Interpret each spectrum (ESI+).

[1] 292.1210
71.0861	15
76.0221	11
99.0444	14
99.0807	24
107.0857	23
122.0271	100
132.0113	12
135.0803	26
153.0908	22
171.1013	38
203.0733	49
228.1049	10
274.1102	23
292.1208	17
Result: Likely formula C12H21NO5S ([M+H]+, ion C12H22NO5S+). Likely class: Carboxylic acids and derivatives. Eluted at 2.8 min.
Annotated peaks: 292.1208: precursor; 228.1049: C11H18NO2S+ (loss of CH2O2 + H2O); 203.0733: C9H15O3S+ (loss of C3H7NO2); 171.1013: C9H15O3+ (loss of C3H7NO2S); 153.0908: C9H13O2+ (loss of C3H9NO3S); 135.0803: C9H11O+ (loss of C3H11NO4S); 132.0113: C4H6NO2S+ (loss of C8H16O3); 122.0271: C3H8NO2S+ (loss of C9H14O3); 107.0857: C8H11+ (loss of C4H11NO5S); 99.0807: C6H11O+ (loss of C6H11NO4S); 99.0444: C5H7O2+ (loss of C7H15NO3S); 76.0221: C2H6NS+; 71.0861: C5H11+

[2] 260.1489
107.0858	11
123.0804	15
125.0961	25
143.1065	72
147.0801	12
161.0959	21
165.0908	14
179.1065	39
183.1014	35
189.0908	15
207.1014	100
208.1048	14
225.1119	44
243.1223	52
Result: Likely formula C12H18O5 ([M+NH4]+, ion C12H22NO5+). Eluted at 2.8 min.
Annotated peaks: 243.1223: C12H19O5+ (loss of NH3); 225.1119: C12H17O4+ (loss of H2O + NH3); 207.1014: C12H15O3+ (loss of 2 H2O + NH3); 189.0908: C12H13O2+ (loss of H9NO3); 183.1014: C10H15O3+ (loss of C2H7NO2); 179.1065: C11H15O2+ (loss of CH7NO3); 165.0908: C10H13O2+ (loss of C2H9NO3); 161.0959: C11H13O+ (loss of CH9NO4); 147.0801: C10H11O+ (loss of C2H11NO4); 143.1065: C8H15O2+ (loss of C4H7NO3); 125.0961: C8H13O+ (loss of C4H9NO4); 123.0804: C8H11O+ (loss of C4H11NO4); 107.0858: C8H11+ (loss of C4H11NO5)

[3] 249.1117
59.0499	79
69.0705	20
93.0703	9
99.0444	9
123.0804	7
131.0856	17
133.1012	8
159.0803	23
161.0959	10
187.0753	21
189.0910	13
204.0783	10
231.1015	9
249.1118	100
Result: Composition C14H17O4+; not identified further. Eluted at 2.8 min.
Annotated peaks: 249.1118: precursor; 231.1015: C14H15O3+ (loss of H2O); 204.0783: C12H12O3+•; 189.0910: C12H13O2+ (loss of C2H4O2); 187.0753: C12H11O2+ (loss of C2H6O2); 161.0959: C11H13O+ (loss of C3H4O3); 159.0803: C11H11O+ (loss of C3H6O3); 133.1012: C10H13+ (loss of C4H4O4); 131.0856: C10H11+ (loss of C4H6O4); 123.0804: C8H11O+ (loss of C6H6O3); 99.0444: C5H7O2+ (loss of C9H10O2); 93.0703: C7H9+ (loss of C7H8O4); 69.0705: C5H9+ (loss of C9H8O4); 59.0499: C3H7O+ (loss of C11H10O3)

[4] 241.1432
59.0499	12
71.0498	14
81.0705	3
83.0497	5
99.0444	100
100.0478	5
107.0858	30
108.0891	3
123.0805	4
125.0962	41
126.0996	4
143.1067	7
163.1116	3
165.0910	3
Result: Composition C13H21O4+; not identified further. Eluted at 2.7 min.
Annotated peaks: 143.1067: C8H15O2+ (loss of C5H6O2); 125.0962: C8H13O+ (loss of C5H8O3); 107.0858: C8H11+ (loss of C5H10O4); 99.0444: C5H7O2+ (loss of C8H14O2); 83.0497: C5H7O+ (loss of C8H14O3); 71.0498: C4H7O+ (loss of C9H14O3); 59.0499: C3H7O+ (loss of C10H14O3)

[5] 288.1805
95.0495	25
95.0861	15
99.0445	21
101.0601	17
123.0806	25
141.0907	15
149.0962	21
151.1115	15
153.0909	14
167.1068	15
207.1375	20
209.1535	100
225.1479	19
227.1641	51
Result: Composition C14H26NO5+; not identified further. Eluted at 2.8 min.
Annotated peaks: 227.1641: C13H23O3+ (loss of CH3NO2); 209.1535: C13H21O2+ (loss of CH5NO3); 207.1375: C13H19O2+ (loss of CH7NO3); 167.1068: C10H15O2+ (loss of C4H11NO3); 153.0909: C9H13O2+ (loss of C5H13NO3); 151.1115: C10H15O+ (loss of C4H11NO4); 149.0962: C10H13O+ (loss of C4H13NO4); 141.0907: C8H13O2+ (loss of C6H13NO3); 123.0806: C8H11O+ (loss of C6H15NO4); 101.0601: C5H9O2+ (loss of C9H17NO3); 99.0445: C5H7O2+ (loss of C9H19NO3); 95.0861: C7H11+ (loss of C7H15NO5); 95.0495: C6H7O+ (loss of C8H19NO4)

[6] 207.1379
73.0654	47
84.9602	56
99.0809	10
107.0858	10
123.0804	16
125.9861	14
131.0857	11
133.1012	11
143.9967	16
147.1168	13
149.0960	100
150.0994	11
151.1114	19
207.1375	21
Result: Composition C13H19O2+; not identified further. Possibly formed in the source. Eluted at 2.7 min.
Annotated peaks: 207.1375: precursor; 151.1114: C10H15O+ (loss of C3H4O); 149.0960: C10H13O+ (loss of C3H6O); 147.1168: C11H15+ (loss of C2H4O2); 133.1012: C10H13+ (loss of C3H6O2); 131.0857: C10H11+ (loss of C3H8O2); 123.0804: C8H11O+ (loss of C5H8O); 107.0858: C8H11+ (loss of C5H8O2); 99.0809: C6H11O+ (loss of C7H8O); 73.0654: C4H9O+ (loss of C9H10O)

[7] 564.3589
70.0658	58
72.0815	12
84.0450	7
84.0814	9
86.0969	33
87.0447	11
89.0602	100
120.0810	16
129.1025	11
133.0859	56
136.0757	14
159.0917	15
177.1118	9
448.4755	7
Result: Composition C24H54NO13+; not identified further. Likely class: Organooxygen compounds. Eluted at 2.7 min.
Annotated peaks: 177.1118: C8H17O4+; 133.0859: C6H13O3+; 89.0602: C4H9O2+; 87.0447: C4H7O2+

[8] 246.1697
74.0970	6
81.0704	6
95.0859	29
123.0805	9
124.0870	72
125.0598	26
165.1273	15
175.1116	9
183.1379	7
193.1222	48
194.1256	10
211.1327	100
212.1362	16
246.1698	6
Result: Likely formula C12H20O4 ([M+NH4]+, ion C12H24NO4+). Eluted at 2.8 min.
Annotated peaks: 246.1698: precursor; 211.1327: C12H19O3+ (loss of H2O + NH3); 193.1222: C12H17O2+ (loss of 2 H2O + NH3); 183.1379: C11H19O2+ (loss of CH5NO2); 175.1116: C12H15O+ (loss of H9NO3); 165.1273: C11H17O+ (loss of CH7NO3); 125.0598: C7H9O2+ (loss of C5H15NO2); 123.0805: C8H11O+ (loss of C4H13NO3); 95.0859: C7H11+ (loss of C5H13NO4); 81.0704: C6H9+ (loss of C6H15NO4)

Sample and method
Species: Homo sapiens
MS platform: Q Exactive
Study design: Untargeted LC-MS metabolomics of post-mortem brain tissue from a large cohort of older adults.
Material: brain tissue
Title: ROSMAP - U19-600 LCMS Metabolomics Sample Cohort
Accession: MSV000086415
